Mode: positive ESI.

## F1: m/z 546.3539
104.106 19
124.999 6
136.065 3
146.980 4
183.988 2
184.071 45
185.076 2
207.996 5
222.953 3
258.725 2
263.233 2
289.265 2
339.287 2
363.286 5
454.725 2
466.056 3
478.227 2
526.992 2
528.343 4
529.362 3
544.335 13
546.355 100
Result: Likely formula C28H52NO7P ([M+H]+, ion C28H53NO7P+). Class: Glycerophospholipids. Retention 8.5 min.
Peak formulas, by exact mass: 546.355 precursor | 528.343 C28H51NO6P+ | 363.286 C23H39O3+ | 339.287 C21H39O3+ | 184.071 C5H15NO4P+ | 124.999 C2H6O4P+ | 104.106 C5H14NO+

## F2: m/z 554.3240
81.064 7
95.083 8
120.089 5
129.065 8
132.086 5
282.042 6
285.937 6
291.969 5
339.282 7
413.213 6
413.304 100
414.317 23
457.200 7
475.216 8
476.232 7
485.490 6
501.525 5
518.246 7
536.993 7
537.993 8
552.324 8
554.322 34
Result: lysophosphatidylethanolamine; LPE 24:6; C29H48NO7P; [M+H]+. Retention 8.6 min.
Peak formulas, by exact mass: 554.322 precursor | 413.304 C27H41O3+

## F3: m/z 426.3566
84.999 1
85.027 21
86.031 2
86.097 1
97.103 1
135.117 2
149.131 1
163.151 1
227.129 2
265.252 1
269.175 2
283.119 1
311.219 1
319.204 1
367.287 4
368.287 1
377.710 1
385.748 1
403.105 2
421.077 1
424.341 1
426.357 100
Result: The ion is C25H48NO4+. Class: Fatty Acyls. Retention 8.9 min.
Peak formulas, by exact mass: 426.357 precursor | 311.219 C18H31O4+ | 269.175 C15H25O4+ | 265.252 C18H33O+ | 227.129 C12H19O4+ | 149.131 C11H17+ | 135.117 C10H15+ | 86.097 C5H12N+ | 85.027 C4H5O2+

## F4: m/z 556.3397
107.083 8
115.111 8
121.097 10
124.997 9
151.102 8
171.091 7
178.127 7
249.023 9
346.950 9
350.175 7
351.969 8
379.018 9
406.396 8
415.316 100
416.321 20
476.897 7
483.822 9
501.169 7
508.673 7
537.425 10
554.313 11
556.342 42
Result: Lipid: LPE 24:5 (C29H50NO7P, [M+H]+). Double-bond position and branching are not determined. Retention 9.0 min.
Peak formulas, by exact mass: 556.342 precursor | 415.316 C27H43O3+ | 115.111 C7H15O+

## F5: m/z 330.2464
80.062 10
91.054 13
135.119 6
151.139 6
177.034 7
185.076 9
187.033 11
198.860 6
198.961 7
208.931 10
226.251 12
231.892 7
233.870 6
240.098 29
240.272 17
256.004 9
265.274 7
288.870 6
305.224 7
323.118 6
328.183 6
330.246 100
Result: Unknown. Retention 9.1 min.

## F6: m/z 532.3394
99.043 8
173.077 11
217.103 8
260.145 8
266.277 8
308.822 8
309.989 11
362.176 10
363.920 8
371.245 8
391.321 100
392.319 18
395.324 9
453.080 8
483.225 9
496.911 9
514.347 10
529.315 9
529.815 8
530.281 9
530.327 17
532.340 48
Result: [M+H]+ of LPE 22:3, C27H50NO7P (rule-based lipid annotation). Double-bond position and branching are not determined. Retention 9.1 min.
Peak formulas, by exact mass: 532.340 precursor | 391.321 C25H43O3+ | 99.043 C5H7O2+

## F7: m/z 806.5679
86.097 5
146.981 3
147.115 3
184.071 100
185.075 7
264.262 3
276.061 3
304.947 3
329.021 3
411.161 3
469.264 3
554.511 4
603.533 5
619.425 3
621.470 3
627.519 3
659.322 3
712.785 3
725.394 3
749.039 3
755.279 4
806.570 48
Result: The ion is C46H81NO8P+. Retention 9.5 min.
Peak formulas, by exact mass: 806.570 precursor | 603.533 C39H71O4+ | 554.511 C34H68NO4+ | 184.071 C9H12O4+• | 86.097 C5H12N+

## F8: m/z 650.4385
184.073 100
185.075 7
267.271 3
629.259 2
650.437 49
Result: The ion is C33H65NO9P+. Retention 9.6 min.
Peak formulas, by exact mass: 650.437 precursor | 184.073 C5H15NO4P+

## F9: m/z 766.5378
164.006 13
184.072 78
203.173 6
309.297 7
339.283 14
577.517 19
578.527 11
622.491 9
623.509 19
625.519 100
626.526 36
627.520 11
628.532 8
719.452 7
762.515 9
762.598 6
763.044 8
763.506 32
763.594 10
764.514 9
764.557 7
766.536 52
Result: The ion is C43H77NO8P+. Retention 10.7 min.
Peak formulas, by exact mass: 766.536 precursor | 626.526 C37H73NO4P+ | 625.519 C41H69O4+ | 577.517 C37H69O4+ | 184.072 C5H15NO4P+

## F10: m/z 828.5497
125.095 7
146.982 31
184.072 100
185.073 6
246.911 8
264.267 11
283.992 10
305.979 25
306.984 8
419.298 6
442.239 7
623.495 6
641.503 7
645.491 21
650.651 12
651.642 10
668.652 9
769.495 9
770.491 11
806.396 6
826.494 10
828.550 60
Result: The ion is C46H80NNaO8P+. This ion alone may not settle the call. Retention 10.9 min.
Peak formulas, by exact mass: 828.550 precursor | 283.992 C8H8NNaO7P+ | 264.267 C18H34N+ | 146.982 C2H5NaO4P+ | 125.095 C8H13O+

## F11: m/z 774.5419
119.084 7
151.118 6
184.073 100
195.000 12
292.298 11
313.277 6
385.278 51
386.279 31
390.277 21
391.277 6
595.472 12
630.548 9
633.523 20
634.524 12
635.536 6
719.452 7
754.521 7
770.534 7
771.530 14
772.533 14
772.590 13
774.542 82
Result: The ion is C45H77NO7P+. Retention 11.1 min.
Peak formulas, by exact mass: 774.542 precursor | 635.536 C43H71O3+ | 633.523 C43H69O3+ | 386.279 C21H41NO3P+ | 385.278 C28H35N+• | 292.298 C20H38N+ | 184.073 C5H15NO4P+

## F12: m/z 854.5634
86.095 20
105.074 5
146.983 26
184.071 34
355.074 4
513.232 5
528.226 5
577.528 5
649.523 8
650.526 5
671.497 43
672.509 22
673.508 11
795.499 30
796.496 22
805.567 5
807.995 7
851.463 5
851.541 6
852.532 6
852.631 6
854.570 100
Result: Likely formula C48H82NO8P ([M+Na]+, ion C48H82NNaO8P+). Retention 11.2 min.
Peak formulas, by exact mass: 854.570 precursor | 805.567 C47H82O8P+ | 796.496 C45H74NaO8P+• | 528.226 C27H38NaO7P+• | 146.983 C4H4O4P+ | 86.095 C5H12N+

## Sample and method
Source: Mus musculus
Instrument: maXis
Health: autism spectrum disorder model
Project: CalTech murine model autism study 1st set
